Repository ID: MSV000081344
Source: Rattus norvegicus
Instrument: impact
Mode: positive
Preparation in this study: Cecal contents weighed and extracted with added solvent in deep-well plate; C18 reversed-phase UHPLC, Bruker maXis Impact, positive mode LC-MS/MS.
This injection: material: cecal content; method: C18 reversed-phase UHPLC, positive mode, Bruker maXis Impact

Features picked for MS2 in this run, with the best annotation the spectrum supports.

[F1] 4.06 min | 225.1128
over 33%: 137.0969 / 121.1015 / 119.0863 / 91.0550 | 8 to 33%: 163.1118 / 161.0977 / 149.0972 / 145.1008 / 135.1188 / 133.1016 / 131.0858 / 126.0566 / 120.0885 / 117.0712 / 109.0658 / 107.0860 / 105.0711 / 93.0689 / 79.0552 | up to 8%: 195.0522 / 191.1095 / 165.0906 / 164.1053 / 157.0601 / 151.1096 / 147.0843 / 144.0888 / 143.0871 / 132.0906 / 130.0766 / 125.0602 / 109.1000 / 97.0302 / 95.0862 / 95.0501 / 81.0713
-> Composition C12H17O4+; not identified further.
Peak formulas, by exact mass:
  165.0906: C10H13O2+ (loss of C2H4O2)
  163.1118: C11H15O+ (loss of CH2O3)
  161.0977: C11H13O+ (loss of CH2O2 + H2O)
  149.0972: C10H13O+ (loss of C2H4O3)
  145.1008: C11H13+ (loss of CH4O4)
  143.0871: C11H11+ (loss of CH6O4)
  137.0969: C9H13O+ (loss of C3H4O3)
  135.1188: C10H15+ (loss of C2H2O4)
  133.1016: C10H13+ (loss of C2H4O4)
  131.0858: C10H11+ (loss of C2H6O4)
  125.0602: C7H9O2+
  121.1015: C9H13+
  119.0863: C9H11+
  117.0712: C9H9+
  109.0658: C7H9O+
  107.0860: C8H11+
  105.0711: C8H9+
  97.0302: C5H5O2+
  95.0862: C7H11+
  95.0501: C6H7O+
  93.0689: C7H9+
  91.0550: C7H7+
  81.0713: C6H9+
  79.0552: C6H7+

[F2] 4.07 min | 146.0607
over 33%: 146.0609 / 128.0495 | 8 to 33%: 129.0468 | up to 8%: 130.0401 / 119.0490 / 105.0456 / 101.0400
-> Composition C9H8NO+; not identified further.
Peak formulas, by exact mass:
  146.0609: precursor
  128.0495: C9H6N+ (loss of H2O)
  119.0490: C8H7O+ (loss of HCN)
  101.0400: C8H5+ (loss of CH3NO)

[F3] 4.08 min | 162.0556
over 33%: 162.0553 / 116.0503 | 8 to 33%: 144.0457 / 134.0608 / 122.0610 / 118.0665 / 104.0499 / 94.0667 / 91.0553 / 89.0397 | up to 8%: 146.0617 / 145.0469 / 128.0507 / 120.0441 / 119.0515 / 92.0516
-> Composition C9H8NO2+; not identified further.
Peak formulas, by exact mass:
  162.0553: precursor
  144.0457: C9H6NO+ (loss of H2O)
  134.0608: C8H8NO+ (loss of CO)
  120.0441: C7H6NO+ (loss of C2H2O)
  118.0665: C8H8N+ (loss of CO2)
  116.0503: C8H6N+ (loss of CH2O2)
  104.0499: C7H6N+ (loss of C2H2O2)
  91.0553: C7H7+ (loss of C2HNO2)
  89.0397: C7H5+ (loss of C2H3NO2)

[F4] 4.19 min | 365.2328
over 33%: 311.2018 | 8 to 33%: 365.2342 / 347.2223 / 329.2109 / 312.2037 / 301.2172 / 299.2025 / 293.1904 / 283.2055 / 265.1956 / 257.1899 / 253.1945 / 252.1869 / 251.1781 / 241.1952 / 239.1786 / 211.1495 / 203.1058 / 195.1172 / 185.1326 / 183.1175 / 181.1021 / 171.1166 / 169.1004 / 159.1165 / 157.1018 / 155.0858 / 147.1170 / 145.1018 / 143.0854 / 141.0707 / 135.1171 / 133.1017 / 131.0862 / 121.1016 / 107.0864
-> C21H33O5+; most likely C21H32O5 as [M+H]+. No structure assigned.
Structure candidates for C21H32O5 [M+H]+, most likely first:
  3a,11b,21-Trihydroxy-20-oxo-5b-pregnan-18-al, CC12CCC(O)CC1CCC1C2C(O)CC2(C=O)C(C(=O)CO)CCC12 (0.27)
  Tetrahydrocortisone, CC12CCC(O)CC1CCC1C2C(=O)CC2(C)C1CCC2(O)C(=O)CO (0.16)
  Tetrahydroaldosterone, CC12CCC(O)CC1CCC1C2C2CC3(C(O)O2)C(C(=O)CO)CCC13 (0.05)
  none of these (0.52)
Peak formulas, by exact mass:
  365.2342: precursor
  347.2223: C21H31O4+ (loss of H2O)
  329.2109: C21H29O3+ (loss of 2 H2O)
  311.2018: C21H27O2+ (loss of 3 H2O)
  301.2172: C20H29O2+ (loss of CH2O2 + H2O)
  299.2025: C20H27O2+ (loss of CH6O3)
  293.1904: C21H25O+ (loss of H8O4)
  283.2055: C20H27O+ (loss of CH6O4)
  265.1956: C20H25+
  257.1899: C18H25O+
  253.1945: C19H25+
  241.1952: C18H25+
  239.1786: C18H23+
  203.1058: C13H15O2+
  195.1172: C15H15+
  185.1326: C14H17+
  183.1175: C14H15+
  181.1021: C14H13+
  171.1166: C13H15+
  169.1004: C13H13+
  159.1165: C12H15+
  157.1018: C12H13+
  155.0858: C12H11+
  147.1170: C11H15+
  145.1018: C11H13+
  143.0854: C11H11+
  141.0707: C11H9+
  135.1171: C10H15+
  133.1017: C10H13+
  131.0862: C10H11+
  121.1016: C9H13+
  107.0864: C8H11+

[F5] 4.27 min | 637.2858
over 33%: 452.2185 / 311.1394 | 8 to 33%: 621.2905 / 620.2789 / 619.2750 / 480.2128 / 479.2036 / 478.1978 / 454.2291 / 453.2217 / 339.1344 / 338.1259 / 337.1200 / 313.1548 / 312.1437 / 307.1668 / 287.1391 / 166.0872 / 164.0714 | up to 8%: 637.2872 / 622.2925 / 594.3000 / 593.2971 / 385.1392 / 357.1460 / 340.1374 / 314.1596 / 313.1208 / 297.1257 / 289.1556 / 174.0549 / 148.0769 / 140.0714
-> C33H41N4O9+; most likely C33H40N4O9 as [M+H]+. No structure assigned.
Structure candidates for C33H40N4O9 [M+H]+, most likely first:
  CC1=C(CCC(=O)O)C(=Cc2[nH]c(CC3NC(=O)C(C(O)CO)=C3C)c(C)c2CCC(=O)O)N=C1C=C1NC(=O)C(C)=C1CCO (in silico) (0.06)
  Cc1c(C=O)[nH]c(Cc2[nH]c3c(c2C)C(=O)C(C(=O)O)C3c2[nH]c(CC3NC(=O)C(CO)C3C)c(C)c2CCC(=O)O)c1CCO (in silico) (0.04)
  none of these (0.90)
Peak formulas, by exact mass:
  637.2872: precursor
  619.2750: C33H39N4O8+ (loss of H2O)
  593.2971: C32H41N4O7+ (loss of CO2)
  478.1978: C26H28N3O6+
  452.2185: C25H30N3O5+
  338.1259: C16H20NO7+
  337.1200: C19H17N2O4+
  313.1208: C17H17N2O4+
  307.1668: C16H23N2O4+
  166.0872: C9H12NO2+
  164.0714: C9H10NO2+
  148.0769: C9H10NO+
  140.0714: C7H10NO2+

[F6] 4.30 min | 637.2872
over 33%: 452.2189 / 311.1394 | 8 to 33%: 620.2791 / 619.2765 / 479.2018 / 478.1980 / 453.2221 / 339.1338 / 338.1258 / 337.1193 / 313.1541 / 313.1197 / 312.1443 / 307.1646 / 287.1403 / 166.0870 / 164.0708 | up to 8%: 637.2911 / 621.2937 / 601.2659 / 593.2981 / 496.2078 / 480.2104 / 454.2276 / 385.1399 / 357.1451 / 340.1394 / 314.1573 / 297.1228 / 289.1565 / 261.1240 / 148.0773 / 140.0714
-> C33H41N4O9+; most likely C33H40N4O9 as [M+H]+. No structure assigned.
Structure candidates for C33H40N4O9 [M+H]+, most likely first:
  CC1=C(CCC(=O)O)C(=Cc2[nH]c(CC3NC(=O)C(C(O)CO)=C3C)c(C)c2CCC(=O)O)N=C1C=C1NC(=O)C(C)=C1CCO (in silico) (0.06)
  Cc1c(C=O)[nH]c(Cc2[nH]c3c(c2C)C(=O)C(C(=O)O)C3c2[nH]c(CC3NC(=O)C(CO)C3C)c(C)c2CCC(=O)O)c1CCO (in silico) (0.04)
  none of these (0.90)
Peak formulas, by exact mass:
  637.2911: precursor
  619.2765: C33H39N4O8+ (loss of H2O)
  593.2981: C32H41N4O7+ (loss of CO2)
  478.1980: C26H28N3O6+
  452.2189: C25H30N3O5+
  338.1258: C16H20NO7+
  313.1197: C17H17N2O4+
  287.1403: C16H19N2O3+
  166.0870: C9H12NO2+
  164.0708: C9H10NO2+
  148.0773: C9H10NO+
  140.0714: C7H10NO2+

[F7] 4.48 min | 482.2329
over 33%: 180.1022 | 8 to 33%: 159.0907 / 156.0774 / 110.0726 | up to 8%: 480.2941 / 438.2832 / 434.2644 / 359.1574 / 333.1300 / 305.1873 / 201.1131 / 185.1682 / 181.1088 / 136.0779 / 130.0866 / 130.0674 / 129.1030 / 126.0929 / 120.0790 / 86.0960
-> No confident match or formula.

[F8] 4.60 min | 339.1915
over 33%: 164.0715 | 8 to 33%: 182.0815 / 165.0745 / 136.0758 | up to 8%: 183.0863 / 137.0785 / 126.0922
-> No confident match or formula.

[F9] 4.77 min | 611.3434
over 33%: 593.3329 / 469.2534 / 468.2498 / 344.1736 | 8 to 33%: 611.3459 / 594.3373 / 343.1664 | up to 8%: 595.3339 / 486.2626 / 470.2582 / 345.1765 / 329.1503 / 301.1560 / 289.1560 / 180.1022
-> C33H47N4O7+; most likely C33H46N4O7 as [M+H]+. No structure assigned. Likely class: Tetrapyrroles and derivatives.
Structure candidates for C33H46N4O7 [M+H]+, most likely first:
  CCC1C(C=C2NC(Cc3[nH]c(CC4NC(=O)C(C(C)O)=C4C)c(C)c3CCC(=O)O)=C(CCC(=O)O)C2C)NC(=O)C1C (0.06)
  CC=C1C(O)NC(Cc2[nH]c(C=c3[nH]c(=C(O)C4NC(=O)C(C)C4CC)c(C)c3CCC(=O)O)c(CCC(=O)O)c2C)C1C (0.06)
  none of these (0.88)
Peak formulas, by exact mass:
  611.3459: precursor
  593.3329: C33H45N4O6+ (loss of H2O)
  468.2498: C26H34N3O5+
  344.1736: C16H26NO7+
  301.1560: C17H21N2O3+
  180.1022: C10H14NO2+

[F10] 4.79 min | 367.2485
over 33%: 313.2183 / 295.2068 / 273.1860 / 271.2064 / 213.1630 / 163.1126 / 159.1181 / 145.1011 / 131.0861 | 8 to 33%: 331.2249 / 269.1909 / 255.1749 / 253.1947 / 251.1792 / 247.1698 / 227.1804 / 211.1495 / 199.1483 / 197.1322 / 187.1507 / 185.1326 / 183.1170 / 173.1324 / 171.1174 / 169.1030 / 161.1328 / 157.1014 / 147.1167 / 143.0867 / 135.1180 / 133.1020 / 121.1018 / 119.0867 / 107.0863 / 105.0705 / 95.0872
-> C21H35O5+; most likely C21H34O5 as [M+H]+. No structure assigned. Likely class: Steroids and steroid derivatives.
Structure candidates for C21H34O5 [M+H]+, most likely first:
  CC12CCC(O)CC1CCC1C2C(O)CC2(C)C1CCC2(O)C(=O)CO (0.28)
  CC(=O)C1C(O)CC2C3CC(O)C4(O)CC(O)CCC4(C)C3CCC21C (0.04)
  CC(=O)C1(O)C(O)CC2C3CC(O)C4CC(O)CCC4(C)C3CCC21C (in silico) (0.03)
  none of these (0.65)
Peak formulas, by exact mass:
  313.2183: C21H29O2+ (loss of 3 H2O)
  295.2068: C21H27O+ (loss of H8O4)
  273.1860: C18H25O2+ (loss of C3H10O3)
  271.2064: C19H27O+ (loss of C2H8O4)
  269.1909: C19H25O+ (loss of C2H10O4)
  255.1749: C18H23O+
  253.1947: C19H25+
  251.1792: C19H23+
  247.1698: C16H23O2+
  199.1483: C15H19+
  197.1322: C15H17+
  187.1507: C14H19+
  185.1326: C14H17+
  183.1170: C14H15+
  173.1324: C13H17+
  171.1174: C13H15+
  169.1030: C13H13+
  163.1126: C11H15O+
  161.1328: C12H17+
  159.1181: C12H15+
  157.1014: C12H13+
  147.1167: C11H15+
  145.1011: C11H13+
  143.0867: C11H11+
  135.1180: C10H15+
  133.1020: C10H13+
  131.0861: C10H11+
  121.1018: C9H13+
  119.0867: C9H11+
  107.0863: C8H11+
  105.0705: C8H9+
  95.0872: C7H11+

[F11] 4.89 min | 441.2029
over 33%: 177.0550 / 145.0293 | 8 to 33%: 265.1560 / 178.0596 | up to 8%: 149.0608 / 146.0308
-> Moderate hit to Diferuloyl putrescine, COc1cc(C=CC(=O)NCCCCNC(=O)C=Cc2ccc(O)c(OC)c2)ccc1O; C24H28N2O6 as [M+H]+. The formula is firmer than the structure.
Peak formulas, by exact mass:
  265.1560: C14H21N2O3+
  177.0550: C10H9O3+
  149.0608: C9H9O2+
  145.0293: C9H5O2+

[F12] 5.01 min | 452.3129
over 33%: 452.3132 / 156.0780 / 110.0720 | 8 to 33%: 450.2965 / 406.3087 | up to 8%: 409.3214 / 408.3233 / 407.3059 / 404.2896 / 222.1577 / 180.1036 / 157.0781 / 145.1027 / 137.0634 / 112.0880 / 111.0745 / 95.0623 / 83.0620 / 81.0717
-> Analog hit: FA 18:2 amide of histidine | [M+H]+ | delta +34.0055 | +H2O2. (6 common, 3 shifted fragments) Ion C24H42N3O5+, neutral C24H41N3O5. The link is tentative.
Peak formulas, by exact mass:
  452.3132: precursor
  406.3087: C23H40N3O3+ (loss of CH2O2)
  157.0781: C10H9N2+
  156.0780: C6H10N3O2+
  112.0880: C5H10N3+
  110.0720: C5H8N3+
  95.0623: C5H7N2+
  83.0620: C4H7N2+
  81.0717: C6H9+

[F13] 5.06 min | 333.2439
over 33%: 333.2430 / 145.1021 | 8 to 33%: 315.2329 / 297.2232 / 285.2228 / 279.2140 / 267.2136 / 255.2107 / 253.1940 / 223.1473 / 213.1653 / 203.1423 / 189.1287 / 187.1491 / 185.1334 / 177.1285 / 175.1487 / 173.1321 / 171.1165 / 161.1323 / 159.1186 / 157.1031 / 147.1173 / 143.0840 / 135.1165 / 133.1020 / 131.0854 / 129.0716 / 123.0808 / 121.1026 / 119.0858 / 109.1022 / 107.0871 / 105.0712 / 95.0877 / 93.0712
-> Composition C21H33O3+; not identified further. Likely class: Steroids and steroid derivatives.
Structure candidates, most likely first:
  Alfaxalone, CC(=O)C1CCC2C3CCC4CC(O)CCC4(C)C3C(=O)CC12C as [M+H]+ (0.24)
  Tetrahydrocorticosterone, CC12CC(O)C3C(CCC4CC(O)CCC43C)C1CCC2C(=O)CO as [M+H-H2O]+ (0.10)
  5beta-dihydrodeoxycorticosterone, CC12CCC(=O)CC1CCC1C2CCC2(C)C(C(=O)CO)CCC12 as [M+H]+ (0.09)
  Tetrahydrodeoxycortisol, CC12CCC(O)CC1CCC1C2CCC2(C)C1CCC2(O)C(=O)CO as [M+H-H2O]+ (0.05)
  Pregnanetriolone, CC(O)C1(O)CCC2C3CCC4CC(O)CCC4(C)C3C(=O)CC21C as [M+H-H2O]+ (0.03)
  none of these (0.49)
Peak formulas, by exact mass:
  333.2430: precursor
  315.2329: C21H31O2+ (loss of H2O)
  297.2232: C21H29O+ (loss of 2 H2O)
  285.2228: C20H29O+ (loss of CH4O2)
  279.2140: C21H27+ (loss of 3 H2O)
  267.2136: C20H27+ (loss of CH6O3)
  255.2107: C19H27+ (loss of C2H6O3)
  253.1940: C19H25+ (loss of C2H8O3)
  213.1653: C16H21+
  203.1423: C14H19O+
  189.1287: C13H17O+
  187.1491: C14H19+
  185.1334: C14H17+
  177.1285: C12H17O+
  175.1487: C13H19+
  173.1321: C13H17+
  171.1165: C13H15+
  161.1323: C12H17+
  159.1186: C12H15+
  157.1031: C12H13+
  147.1173: C11H15+
  145.1021: C11H13+
  135.1165: C10H15+
  133.1020: C10H13+
  131.0854: C10H11+
  129.0716: C10H9+
  123.0808: C8H11O+
  121.1026: C9H13+
  119.0858: C9H11+
  109.1022: C8H13+
  107.0871: C8H11+
  105.0712: C8H9+
  93.0712: C7H9+

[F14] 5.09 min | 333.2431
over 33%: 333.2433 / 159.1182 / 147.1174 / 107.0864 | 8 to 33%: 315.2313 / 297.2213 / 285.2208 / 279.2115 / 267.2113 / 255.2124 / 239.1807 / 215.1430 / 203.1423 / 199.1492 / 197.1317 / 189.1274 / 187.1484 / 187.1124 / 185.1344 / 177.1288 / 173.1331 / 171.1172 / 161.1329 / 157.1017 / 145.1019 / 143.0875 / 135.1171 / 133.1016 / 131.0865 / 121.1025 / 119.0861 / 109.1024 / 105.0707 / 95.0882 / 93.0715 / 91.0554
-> C21H32O3, [M+H]+: Alfaxalone or an isomer (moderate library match). C1CC2C3CCC4CC(O)CCC4(C)C3C(=O)CC2(C)C1C(C)=O.
Peak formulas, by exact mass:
  333.2433: precursor
  297.2213: C21H29O+ (loss of 2 H2O)
  215.1430: C15H19O+
  199.1492: C15H19+
  189.1274: C13H17O+
  187.1124: C13H15O+
  185.1344: C14H17+
  173.1331: C13H17+
  171.1172: C13H15+
  159.1182: C12H15+
  157.1017: C12H13+
  147.1174: C11H15+
  145.1019: C11H13+
  143.0875: C11H11+
  135.1171: C10H15+
  133.1016: C10H13+
  131.0865: C10H11+
  121.1025: C9H13+
  119.0861: C9H11+
  109.1024: C8H13+
  107.0864: C8H11+
  105.0707: C8H9+

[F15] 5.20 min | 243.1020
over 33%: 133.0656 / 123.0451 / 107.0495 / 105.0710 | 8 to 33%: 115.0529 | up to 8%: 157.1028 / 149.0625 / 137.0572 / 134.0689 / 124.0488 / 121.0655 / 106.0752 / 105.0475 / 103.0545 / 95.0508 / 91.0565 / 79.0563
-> Equol, C15H14O3, [M+H]+, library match (level 2). SMILES Oc1ccc(C2COc3cc(O)ccc3C2)cc1.
Peak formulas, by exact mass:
  133.0656: C9H9O+
  123.0451: C7H7O2+
  107.0495: C7H7O+ hydroxybenzyl
  105.0710: C8H9+
  103.0545: C8H7+
  95.0508: C6H7O+ (*c1ccc(O)cc1)

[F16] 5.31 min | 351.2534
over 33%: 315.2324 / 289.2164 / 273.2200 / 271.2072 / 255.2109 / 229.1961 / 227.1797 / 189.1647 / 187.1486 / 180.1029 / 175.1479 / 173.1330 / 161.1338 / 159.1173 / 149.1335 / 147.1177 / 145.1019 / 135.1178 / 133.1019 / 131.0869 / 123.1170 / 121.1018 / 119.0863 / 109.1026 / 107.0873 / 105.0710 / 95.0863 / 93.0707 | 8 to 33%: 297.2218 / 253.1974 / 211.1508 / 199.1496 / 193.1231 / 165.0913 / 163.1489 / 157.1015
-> C21H35O4+; most likely C21H34O4 as [M+H]+. No structure assigned.
Structure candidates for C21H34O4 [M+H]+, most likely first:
  CC12CCC(O)CC1CCC1C2CCC2(C)C1CCC2(O)CC(=O)O (0.25)
  Tetrahydrodeoxycortisol, CC12CCC(O)CC1CCC1C2CCC2(C)C1CCC2(O)C(=O)CO (0.08)
  Tetrahydrocorticosterone, CC12CC(O)C3C(CCC4CC(O)CCC43C)C1CCC2C(=O)CO (0.05)
  Pregnanetriolone, CC(O)C1(O)CCC2C3CCC4CC(O)CCC4(C)C3C(=O)CC21C (0.04)
  COCOC1(C)CCC2C3CCC4CC(=O)OCC4(C)C3CCC21C (0.03)
  none of these (0.55)
Peak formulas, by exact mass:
  315.2324: C21H31O2+ (loss of 2 H2O)
  297.2218: C21H29O+ (loss of 3 H2O)
  289.2164: C19H29O2+ (loss of C2H6O2)
  271.2072: C19H27O+ (loss of C2H8O3)
  255.2109: C19H27+ (loss of C2H8O4)
  253.1974: C19H25+ (loss of C2H10O4)
  229.1961: C17H25+
  193.1231: C12H17O2+
  189.1647: C14H21+
  187.1486: C14H19+
  175.1479: C13H19+
  173.1330: C13H17+
  165.0913: C10H13O2+
  163.1489: C12H19+
  161.1338: C12H17+
  159.1173: C12H15+
  157.1015: C12H13+
  149.1335: C11H17+
  147.1177: C11H15+
  145.1019: C11H13+
  135.1178: C10H15+
  133.1019: C10H13+
  131.0869: C10H11+
  123.1170: C9H15+
  121.1018: C9H13+
  119.0863: C9H11+
  109.1026: C8H13+
  107.0873: C8H11+
  105.0710: C8H9+
  95.0863: C7H11+
  93.0707: C7H9+

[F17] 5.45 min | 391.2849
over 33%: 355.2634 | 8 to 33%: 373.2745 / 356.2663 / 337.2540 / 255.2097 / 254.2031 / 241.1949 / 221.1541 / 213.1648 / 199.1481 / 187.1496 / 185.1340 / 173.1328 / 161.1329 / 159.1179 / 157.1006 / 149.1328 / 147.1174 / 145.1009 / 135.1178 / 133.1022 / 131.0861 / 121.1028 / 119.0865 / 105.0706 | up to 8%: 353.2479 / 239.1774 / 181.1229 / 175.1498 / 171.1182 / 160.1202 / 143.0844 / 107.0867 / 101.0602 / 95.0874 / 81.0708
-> C24H39O4+; most likely C24H38O4 as [M+H]+. No structure assigned.
Structure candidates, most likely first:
  CC(CCC(=O)O)C1CCC2C3CC(=O)C4CC(O)CCC4(C)C3CCC12C as [M+H]+ (0.16)
  3beta,7beta-Dihydroxychol-5-en-24-oic Acid, CC(CCC(=O)O)C1CCC2C3C(O)C=C4CC(O)CCC4(C)C3CCC12C as [M+H]+ (0.06)
  Muricholic acid, CC(CCC(=O)O)C1CCC2C3C(O)C(O)C4CC(O)CCC4(C)C3CCC12C as [M+H-H2O]+ (0.04)
  12alpha-hydroxy-3-oxo-5beta-cholan-24-oate, CC(CCC(=O)O)C1CCC2C3CCC4CC(=O)CCC4(C)C3CC(O)C12C as [M+H]+ (0.04)
  none of these (0.70)
Peak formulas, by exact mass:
  373.2745: C24H37O3+ (loss of H2O)
  355.2634: C24H35O2+ (loss of 2 H2O)
  337.2540: C24H33O+ (loss of 3 H2O)
  255.2097: C19H27+
  241.1949: C18H25+
  221.1541: C14H21O2+
  213.1648: C16H21+
  199.1481: C15H19+
  187.1496: C14H19+
  185.1340: C14H17+
  181.1229: C11H17O2+
  175.1498: C13H19+
  173.1328: C13H17+
  171.1182: C13H15+
  161.1329: C12H17+
  159.1179: C12H15+
  157.1006: C12H13+
  149.1328: C11H17+
  147.1174: C11H15+
  145.1009: C11H13+
  135.1178: C10H15+
  133.1022: C10H13+
  131.0861: C10H11+
  121.1028: C9H13+
  119.0865: C9H11+
  107.0867: C8H11+
  105.0706: C8H9+
  101.0602: C5H9O2+
  95.0874: C7H11+
  81.0708: C6H9+

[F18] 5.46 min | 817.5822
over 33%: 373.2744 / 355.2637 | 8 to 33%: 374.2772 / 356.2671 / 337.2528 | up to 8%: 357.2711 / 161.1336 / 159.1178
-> Composition C48H81O10+; not identified further. Likely class: Steroids and steroid derivatives.
Structure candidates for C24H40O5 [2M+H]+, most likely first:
  cholic acid, CC(CCC(=O)O)C1CCC2C3C(O)CC4CC(O)CCC4(C)C3CC(O)C12C (0.30)
  none of these (0.70)
Peak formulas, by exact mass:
  373.2744: C24H37O3+
  355.2637: C24H35O2+
  337.2528: C24H33O+
  159.1178: C12H15+
